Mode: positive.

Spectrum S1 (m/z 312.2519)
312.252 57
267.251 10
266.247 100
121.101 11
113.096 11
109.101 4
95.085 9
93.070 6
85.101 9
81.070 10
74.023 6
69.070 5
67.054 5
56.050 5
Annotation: The ion is C18H34NO3+. (p = 1.00). It comes off at 5.0 min.
Assigned peaks: 312.252 C18H34NO3+ (precursor); 266.247 C17H32NO+ (loss of CH2O2); 113.096 C7H13O+; 109.101 C8H13+; 95.085 C7H11+; 93.070 C7H9+; 85.101 C6H13+; 81.070 C6H9+; 74.023 C2H4NO2+; 69.070 C5H9+; 67.054 C5H7+; 56.050 C3H6N+

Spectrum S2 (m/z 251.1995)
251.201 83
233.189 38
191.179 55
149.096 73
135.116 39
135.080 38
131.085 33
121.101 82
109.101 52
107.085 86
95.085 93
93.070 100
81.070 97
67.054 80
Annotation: C16H27O2+; most likely C16H26O2 as [M+H]+. No structure assigned. Class: Fatty Acyls. (p = 0.70). It comes off at 5.0 min.
Assigned peaks: 251.201 C16H27O2+ (precursor); 233.189 C16H25O+ (loss of H2O); 191.179 C14H23+ (loss of C2H4O2); 149.096 C10H13O+; 135.116 C10H15+; 135.080 C9H11O+; 131.085 C10H11+; 109.101 C8H13+; 107.085 C8H11+; 95.085 C7H11+; 93.070 C7H9+; 81.070 C6H9+; 67.054 C5H7+

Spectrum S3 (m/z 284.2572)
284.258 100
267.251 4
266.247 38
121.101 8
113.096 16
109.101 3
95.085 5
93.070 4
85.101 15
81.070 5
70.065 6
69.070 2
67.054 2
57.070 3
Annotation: The ion is C17H34NO2+. (p = 0.99). It comes off at 5.0 min.
Assigned peaks: 284.258 C17H34NO2+ (precursor); 266.247 C17H32NO+ (loss of H2O); 113.096 C7H13O+; 109.101 C8H13+; 95.085 C7H11+; 93.070 C7H9+; 85.101 C6H13+; 81.070 C6H9+; 70.065 C4H8N+; 69.070 C5H9+; 67.054 C5H7+; 57.070 C4H9+

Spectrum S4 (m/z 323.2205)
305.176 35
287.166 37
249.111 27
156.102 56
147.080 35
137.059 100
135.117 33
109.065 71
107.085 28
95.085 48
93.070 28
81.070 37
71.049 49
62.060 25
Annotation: The ion is C19H31O4+. (p = 1.00). It comes off at 5.1 min.
Assigned peaks: 147.080 C10H11O+; 137.059 C8H9O2+; 135.117 C10H15+; 109.065 C7H9O+; 107.085 C8H11+; 95.085 C7H11+; 93.070 C7H9+; 81.070 C6H9+; 71.049 C4H7O+

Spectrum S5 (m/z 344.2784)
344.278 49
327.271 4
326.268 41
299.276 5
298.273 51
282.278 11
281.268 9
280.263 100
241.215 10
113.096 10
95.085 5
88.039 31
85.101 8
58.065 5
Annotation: The ion is C19H38NO4+. (p = 1.00). It comes off at 5.1 min.
Assigned peaks: 344.278 C19H38NO4+ (precursor); 326.268 C19H36NO3+ (loss of H2O); 298.273 C18H36NO2+ (loss of CH2O2); 282.278 C18H36NO+ (loss of CH2O3); 280.263 C18H34NO+ (loss of CH2O2 + H2O); 241.215 C15H29O2+; 113.096 C7H13O+; 95.085 C7H11+; 88.039 C3H6NO2+; 85.101 C6H13+; 58.065 C3H8N+

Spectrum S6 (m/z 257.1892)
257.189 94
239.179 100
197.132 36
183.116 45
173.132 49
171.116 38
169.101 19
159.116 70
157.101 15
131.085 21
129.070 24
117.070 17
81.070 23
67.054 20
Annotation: The ion is C18H25O+. (p = 1.00). It comes off at 5.1 min.
Assigned peaks: 257.189 C18H25O+ (precursor); 239.179 C18H23+ (loss of H2O); 197.132 C15H17+ (loss of C3H8O); 183.116 C14H15+ (loss of C4H10O); 173.132 C13H17+ (loss of C5H8O); 171.116 C13H15+ (loss of C5H10O); 169.101 C13H13+ (loss of C5H12O); 159.116 C12H15+ (loss of C6H10O); 157.101 C12H13+; 131.085 C10H11+; 129.070 C10H9+; 117.070 C9H9+; 81.070 C6H9+; 67.054 C5H7+

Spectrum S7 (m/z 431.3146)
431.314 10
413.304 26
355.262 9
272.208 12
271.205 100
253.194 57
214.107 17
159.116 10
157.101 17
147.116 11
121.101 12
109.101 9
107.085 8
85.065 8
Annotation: The ion is C27H43O4+. Class: Steroids and steroid derivatives. (p = 1.00). It comes off at 5.1 min.
Assigned peaks: 431.314 C27H43O4+ (precursor); 413.304 C27H41O3+ (loss of H2O); 355.262 C24H35O2+ (loss of C3H8O2); 271.205 C19H27O+; 253.194 C19H25+; 159.116 C12H15+; 157.101 C12H13+; 147.116 C11H15+; 109.101 C8H13+; 107.085 C8H11+; 85.065 C5H9O+

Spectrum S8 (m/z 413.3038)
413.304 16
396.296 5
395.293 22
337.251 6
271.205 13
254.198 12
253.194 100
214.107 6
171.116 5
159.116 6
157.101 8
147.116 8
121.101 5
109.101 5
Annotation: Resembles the [M+H-H2O]+ spectrum of diosgenin (CC1CCC2(OC1)OC1CC3C4CC=C5CC(O)CCC5(C)C4CCC3(C)C1C2C, m/z 397.3101); the precursor differs by +O. 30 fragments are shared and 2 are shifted. That gives C27H41O3+. The link is tentative. Possibly an in-source product of S7. It comes off at 5.1 min.
Assigned peaks: 413.304 C27H41O3+ (precursor); 395.293 C27H39O2+ (loss of H2O); 271.205 C19H27O+; 253.194 C19H25+; 171.116 C13H15+; 159.116 C12H15+; 157.101 C12H13+; 147.116 C11H15+; 109.101 C8H13+

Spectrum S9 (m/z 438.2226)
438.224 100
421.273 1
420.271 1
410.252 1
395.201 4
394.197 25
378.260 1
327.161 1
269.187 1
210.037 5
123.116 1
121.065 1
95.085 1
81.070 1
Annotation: C24H33NNaO5+; most likely C24H33NO5 as [M+Na]+. No structure assigned. (p = 0.95). It comes off at 5.1 min.
Assigned peaks: 438.224 C24H33NNaO5+ (precursor); 394.197 C22H29NNaO4+ (loss of C2H4O); 210.037 C7H9NNaO5+

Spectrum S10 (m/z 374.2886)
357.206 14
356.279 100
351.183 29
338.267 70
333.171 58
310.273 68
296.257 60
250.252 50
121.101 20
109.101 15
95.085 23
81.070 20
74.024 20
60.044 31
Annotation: C20H40NO5+; most likely C20H39NO5 as [M+H]+. No structure assigned. (p = 0.99). It comes off at 5.1 min.
Structure candidates for C20H39NO5 [M+H]+, most likely first: sphingofungin B1, CCCCCCC(O)CCCCCCC=CC(O)CC(O)C(N)C(=O)O, p=0.13; CCCCCCCCCCCCCCC(O)C(O)C(NC(C)=O)C(=O)O (in silico), p=0.13; 2-amino-3,4,5-trihydroxyicos-6-enoic acid, CCCCCCCCCCCCCC=CC(O)C(O)C(O)C(N)C(=O)O, p=0.03; something else, p=0.71
Assigned peaks: 356.279 C20H38NO4+ (loss of H2O); 338.267 C20H36NO3+ (loss of 2 H2O); 310.273 C19H36NO2+ (loss of CH2O2 + H2O); 296.257 C18H34NO2+ (loss of C2H6O3); 250.252 C17H32N+; 109.101 C8H13+; 95.085 C7H11+; 81.070 C6H9+; 74.024 C2H4NO2+; 60.044 C2H6NO+

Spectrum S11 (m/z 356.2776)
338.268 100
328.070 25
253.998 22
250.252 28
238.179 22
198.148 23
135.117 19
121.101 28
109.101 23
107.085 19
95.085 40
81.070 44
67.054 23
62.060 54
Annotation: Best ion formula, uncertain: C20H38NO4+. (p = 0.85). It comes off at 5.1 min.
Assigned peaks: 338.268 C20H36NO3+ (loss of H2O); 250.252 C17H32N+; 238.179 C14H24NO2+; 198.148 C11H20NO2+; 135.117 C10H15+; 109.101 C8H13+; 107.085 C8H11+; 95.085 C7H11+; 81.070 C6H9+; 67.054 C5H7+; 62.060 C2H8NO+

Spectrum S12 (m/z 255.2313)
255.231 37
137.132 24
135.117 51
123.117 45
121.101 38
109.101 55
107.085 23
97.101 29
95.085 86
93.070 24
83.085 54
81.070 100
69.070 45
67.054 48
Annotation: The ion is C16H31O2+. (p = 1.00). It comes off at 5.1 min.
Assigned peaks: 255.231 C16H31O2+ (precursor); 137.132 C10H17+; 135.117 C10H15+; 123.117 C9H15+; 109.101 C8H13+; 107.085 C8H11+; 97.101 C7H13+; 95.085 C7H11+; 93.070 C7H9+; 83.085 C6H11+; 81.070 C6H9+; 69.070 C5H9+; 67.054 C5H7+

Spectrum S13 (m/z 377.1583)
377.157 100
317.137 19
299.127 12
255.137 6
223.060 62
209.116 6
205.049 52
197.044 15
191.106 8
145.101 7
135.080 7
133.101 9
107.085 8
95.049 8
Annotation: The ion is C20H25O7+. (p = 0.96). It comes off at 5.1 min.
Assigned peaks: 377.157 C20H25O7+ (precursor); 317.137 C18H21O5+ (loss of C2H4O2); 299.127 C18H19O4+ (loss of C2H6O3); 255.137 C17H19O2+; 223.060 C11H11O5+; 209.116 C12H17O3+; 205.049 C11H9O4+; 197.044 C9H9O5+; 191.106 C12H15O2+; 145.101 C11H13+; 135.080 C9H11O+; 133.101 C10H13+; 107.085 C8H11+; 95.049 C6H7O+

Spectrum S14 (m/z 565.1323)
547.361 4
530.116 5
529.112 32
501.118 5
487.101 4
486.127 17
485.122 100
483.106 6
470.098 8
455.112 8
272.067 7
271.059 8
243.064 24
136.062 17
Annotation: C29H25O12+; most likely C29H24O12 as [M+H]+. No structure assigned. (p = 0.99). It comes off at 5.1 min.
Structure candidates for C29H24O12 [M+H]+, most likely first: COc1cc(O)c(C(=O)O)c(-c2c(C)cc(O)c(O)c2-c2c(O)c(O)cc(C)c2-c2cc(O)cc(O)c2C(=O)O)c1 (in silico), p=0.13; something else, p=0.87
Assigned peaks: 529.112 C29H21O10+ (loss of 2 H2O); 501.118 C28H21O9+ (loss of CH2O2 + H2O); 485.122 C28H21O8+ (loss of CH4O4); 483.106 C28H19O8+ (loss of CH6O4); 455.112 C27H19O7+; 271.059 C15H11O5+; 243.064 C14H11O4+

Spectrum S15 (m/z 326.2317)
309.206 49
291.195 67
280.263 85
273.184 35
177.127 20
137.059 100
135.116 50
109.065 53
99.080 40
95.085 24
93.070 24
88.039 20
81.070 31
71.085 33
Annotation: The ion is C18H32NO4+. (p = 1.00). It comes off at 5.2 min.
Assigned peaks: 309.206 C18H29O4+ (loss of NH3); 291.195 C18H27O3+ (loss of H2O + NH3); 273.184 C18H25O2+ (loss of 2 H2O + NH3); 177.127 C12H17O+; 137.059 C8H9O2+; 135.116 C10H15+; 109.065 C7H9O+; 99.080 C6H11O+; 95.085 C7H11+; 93.070 C7H9+; 81.070 C6H9+; 71.085 C5H11+

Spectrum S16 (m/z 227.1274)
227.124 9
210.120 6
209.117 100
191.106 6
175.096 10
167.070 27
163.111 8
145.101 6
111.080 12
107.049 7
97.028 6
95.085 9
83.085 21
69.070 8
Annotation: C12H19O4+; most likely C12H18O4 as [M+H]+. No structure assigned. (p = 0.92). It comes off at 5.2 min.
Structure candidates for C12H18O4 [M+H]+, most likely first: Scopupyrone, COc1cc(C(C)CC(C)O)oc(=O)c1C, p=0.30; something else, p=0.70
Assigned peaks: 209.117 C12H17O3+ (loss of H2O); 191.106 C12H15O2+ (loss of 2 H2O); 175.096 C8H15O4+ (loss of C4H4); 167.070 C9H11O3+ (loss of C3H8O); 163.111 C11H15O+ (loss of CH2O2 + H2O); 145.101 C11H13+ (loss of CH6O4); 111.080 C7H11O+; 107.049 C7H7O+; 97.028 C5H5O2+; 95.085 C7H11+; 83.085 C6H11+; 69.070 C5H9+

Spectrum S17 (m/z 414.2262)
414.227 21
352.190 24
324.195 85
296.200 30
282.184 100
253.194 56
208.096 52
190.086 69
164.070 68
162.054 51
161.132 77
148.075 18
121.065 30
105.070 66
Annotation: The ion is C24H32NO5+. (p = 0.95). It comes off at 5.2 min.
Assigned peaks: 414.227 C24H32NO5+ (precursor); 352.190 C22H26NO3+ (loss of C2H6O2); 324.195 C21H26NO2+ (loss of C3H6O3); 296.200 C20H26NO+; 282.184 C19H24NO+; 253.194 C19H25+; 208.096 C11H14NO3+; 190.086 C11H12NO2+; 164.070 C9H10NO2+; 162.054 C9H8NO2+; 161.132 C12H17+; 148.075 C9H10NO+; 121.065 C8H9O+; 105.070 C8H9+

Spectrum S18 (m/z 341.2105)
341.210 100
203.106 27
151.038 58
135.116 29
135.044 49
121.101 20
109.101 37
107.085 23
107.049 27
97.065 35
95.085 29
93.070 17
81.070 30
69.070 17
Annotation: The ion is C22H29O3+. (p = 1.00). It comes off at 5.2 min.
Assigned peaks: 341.210 C22H29O3+ (precursor); 203.106 C13H15O2+; 151.038 C8H7O3+; 135.116 C10H15+; 135.044 C8H7O2+; 109.101 C8H13+; 107.085 C8H11+; 107.049 C7H7O+; 97.065 C6H9O+; 95.085 C7H11+; 93.070 C7H9+; 81.070 C6H9+; 69.070 C5H9+

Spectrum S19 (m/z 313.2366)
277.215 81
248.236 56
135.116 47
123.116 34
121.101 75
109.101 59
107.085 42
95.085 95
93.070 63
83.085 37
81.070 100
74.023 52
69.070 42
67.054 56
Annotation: The ion is C18H33O4+. (p = 1.00). It comes off at 5.3 min.
Assigned peaks: 277.215 C18H29O2+ (loss of 2 H2O); 135.116 C10H15+; 123.116 C9H15+; 109.101 C8H13+; 107.085 C8H11+; 95.085 C7H11+; 93.070 C7H9+; 83.085 C6H11+; 81.070 C6H9+; 69.070 C5H9+; 67.054 C5H7+

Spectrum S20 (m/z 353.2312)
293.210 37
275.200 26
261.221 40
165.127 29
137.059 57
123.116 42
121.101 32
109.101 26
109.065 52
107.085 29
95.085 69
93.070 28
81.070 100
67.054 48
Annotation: Best ion formula, uncertain: C20H33O5+. (p = 0.84). It comes off at 5.3 min.
Assigned peaks: 293.210 C18H29O3+ (loss of C2H4O2); 275.200 C18H27O2+ (loss of C2H6O3); 261.221 C18H29O+ (loss of C2H4O4); 165.127 C11H17O+; 137.059 C8H9O2+; 123.116 C9H15+; 109.101 C8H13+; 109.065 C7H9O+; 107.085 C8H11+; 95.085 C7H11+; 93.070 C7H9+; 81.070 C6H9+; 67.054 C5H7+

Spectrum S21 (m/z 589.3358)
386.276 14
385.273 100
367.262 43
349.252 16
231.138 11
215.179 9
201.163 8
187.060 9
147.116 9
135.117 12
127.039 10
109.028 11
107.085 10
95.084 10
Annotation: C33H49O9+; most likely C33H48O9 as [M+H]+. No structure assigned. (p = 0.91). It comes off at 5.3 min.
Assigned peaks: 385.273 C25H37O3+; 367.262 C25H35O2+; 349.252 C25H33O+; 231.138 C15H19O2+; 215.179 C16H23+; 201.163 C15H21+; 187.060 C8H11O5+; 147.116 C11H15+; 135.117 C10H15+; 127.039 C6H7O3+; 109.028 C6H5O2+; 107.085 C8H11+

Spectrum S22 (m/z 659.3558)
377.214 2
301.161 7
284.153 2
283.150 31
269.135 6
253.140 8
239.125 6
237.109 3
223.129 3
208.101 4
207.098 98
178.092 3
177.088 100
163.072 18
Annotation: Unknown. It comes off at 5.3 min.

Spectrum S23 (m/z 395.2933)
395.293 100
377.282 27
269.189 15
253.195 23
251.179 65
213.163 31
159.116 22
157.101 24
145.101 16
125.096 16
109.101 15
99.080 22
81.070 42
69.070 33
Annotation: The ion is C27H39O2+. (p = 1.00). It comes off at 5.3 min.
Assigned peaks: 395.293 C27H39O2+ (precursor); 377.282 C27H37O+ (loss of H2O); 269.189 C19H25O+; 253.195 C19H25+; 251.179 C19H23+; 213.163 C16H21+; 159.116 C12H15+; 157.101 C12H13+; 145.101 C11H13+; 125.096 C8H13O+; 109.101 C8H13+; 99.080 C6H11O+; 81.070 C6H9+; 69.070 C5H9+

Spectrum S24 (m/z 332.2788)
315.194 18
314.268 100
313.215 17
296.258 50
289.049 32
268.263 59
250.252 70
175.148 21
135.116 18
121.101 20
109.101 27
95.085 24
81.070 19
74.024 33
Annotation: C18H38NO4+; most likely C18H37NO4 as [M+H]+. No structure assigned. (p = 0.97). It comes off at 5.4 min.
Assigned peaks: 314.268 C18H36NO3+ (loss of H2O); 296.258 C18H34NO2+ (loss of 2 H2O); 268.263 C17H34NO+ (loss of CH2O2 + H2O); 250.252 C17H32N+ (loss of CH6O4); 175.148 C13H19+; 135.116 C10H15+; 109.101 C8H13+; 95.085 C7H11+; 81.070 C6H9+; 74.024 C2H4NO2+

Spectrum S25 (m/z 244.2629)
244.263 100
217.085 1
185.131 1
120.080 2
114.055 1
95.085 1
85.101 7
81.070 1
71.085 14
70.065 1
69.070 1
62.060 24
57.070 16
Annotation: The ion is C15H34NO+. (p = 1.00). It comes off at 5.4 min.
Assigned peaks: 244.263 C15H34NO+ (precursor); 85.101 C6H13+; 71.085 C5H11+; 70.065 C4H8N+; 62.060 C2H8NO+; 57.070 C4H9+

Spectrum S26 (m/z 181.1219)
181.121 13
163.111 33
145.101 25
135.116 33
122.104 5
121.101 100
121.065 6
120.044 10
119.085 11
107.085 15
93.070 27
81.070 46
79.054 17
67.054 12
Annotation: The ion is C11H17O2+. (p = 1.00). It comes off at 5.4 min.
Assigned peaks: 181.121 C11H17O2+ (precursor); 163.111 C11H15O+ (loss of H2O); 145.101 C11H13+ (loss of 2 H2O); 135.116 C10H15+ (loss of CH2O2); 121.065 C8H9O+ (loss of C3H8O); 119.085 C9H11+ (loss of C2H6O2); 107.085 C8H11+ (loss of C3H6O2); 93.070 C7H9+ (loss of C4H8O2); 81.070 C6H9+; 79.054 C6H7+; 67.054 C5H7+

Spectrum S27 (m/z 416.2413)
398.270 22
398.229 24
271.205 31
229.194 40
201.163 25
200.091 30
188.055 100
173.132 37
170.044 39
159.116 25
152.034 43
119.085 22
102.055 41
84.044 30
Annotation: C24H34NO5+; most likely C24H33NO5 as [M+H]+. No structure assigned. (p = 0.80). It comes off at 5.4 min.
Assigned peaks: 271.205 C19H27O+; 229.194 C17H25+; 201.163 C15H21+; 200.091 C9H14NO4+; 188.055 C7H10NO5+; 173.132 C13H17+; 170.044 C7H8NO4+; 159.116 C12H15+; 152.034 C7H6NO3+; 119.085 C9H11+; 102.055 C4H8NO2+; 84.044 C4H6NO+

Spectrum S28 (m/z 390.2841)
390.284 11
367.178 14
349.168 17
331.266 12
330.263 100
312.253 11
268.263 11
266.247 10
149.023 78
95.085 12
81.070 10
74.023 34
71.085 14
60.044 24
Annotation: C20H40NO6+; most likely C20H39NO6 as [M+H]+. No structure assigned. (p = 0.94). It comes off at 5.4 min.
Assigned peaks: 390.284 C20H40NO6+ (precursor); 330.263 C18H36NO4+ (loss of C2H4O2); 312.253 C18H34NO3+ (loss of C2H6O3); 268.263 C17H34NO+; 266.247 C17H32NO+; 149.023 C8H5O3+; 95.085 C7H11+; 81.070 C6H9+; 74.023 C2H4NO2+; 71.085 C5H11+; 60.044 C2H6NO+

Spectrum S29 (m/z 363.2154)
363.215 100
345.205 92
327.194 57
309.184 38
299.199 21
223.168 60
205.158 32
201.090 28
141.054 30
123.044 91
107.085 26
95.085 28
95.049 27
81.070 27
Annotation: C21H31O5+; most likely C21H30O5 as [M+H]+. No structure assigned. Class: Prenol lipids. (p = 0.97). It comes off at 5.4 min.
Structure candidates for C21H30O5 [M+H]+, most likely first: Tricycloalternarene K, CC(CCCC(C)C1=CCC2(C)OC3=C(CC12)C(=O)CCC3O)C(=O)O, p=0.08; CC(CCCC(C)C1=CCC2(C)OC3=C(CC12)C(=O)C(O)CC3)C(=O)O, p=0.04; CC(C=O)=CCCC(C)C1=CCC(C)(O)C1CC1=C(O)CCC(O)C1=O, p=0.03; something else, p=0.85
Assigned peaks: 363.215 C21H31O5+ (precursor); 345.205 C21H29O4+ (loss of H2O); 327.194 C21H27O3+ (loss of 2 H2O); 309.184 C21H25O2+ (loss of 3 H2O); 299.199 C20H27O2+ (loss of CH2O2 + H2O); 223.168 C14H23O2+; 205.158 C14H21O+; 201.090 C13H13O2+; 141.054 C7H9O3+; 123.044 C7H7O2+; 107.085 C8H11+; 95.085 C7H11+; 95.049 C6H7O+; 81.070 C6H9+

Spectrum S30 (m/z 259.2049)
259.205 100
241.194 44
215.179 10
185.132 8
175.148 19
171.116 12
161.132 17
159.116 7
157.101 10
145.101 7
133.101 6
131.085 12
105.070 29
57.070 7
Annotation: The ion is C18H27O+. Class: Fatty Acyls. (p = 1.00). It comes off at 5.4 min.
Assigned peaks: 259.205 C18H27O+ (precursor); 241.194 C18H25+ (loss of H2O); 215.179 C16H23+ (loss of C2H4O); 185.132 C14H17+ (loss of C4H10O); 175.148 C13H19+ (loss of C5H8O); 171.116 C13H15+ (loss of C5H12O); 161.132 C12H17+ (loss of C6H10O); 159.116 C12H15+; 157.101 C12H13+; 145.101 C11H13+; 133.101 C10H13+; 131.085 C10H11+; 105.070 C8H9+; 57.070 C4H9+

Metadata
Organism: Alternaria
Mass spectrometer: Q Exactive
Material: fungal culture extract
Extract: ethyl acetate
Method: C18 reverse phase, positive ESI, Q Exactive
Time: 3 weeks
Study: Chemical and Genetic Fungal Diversity
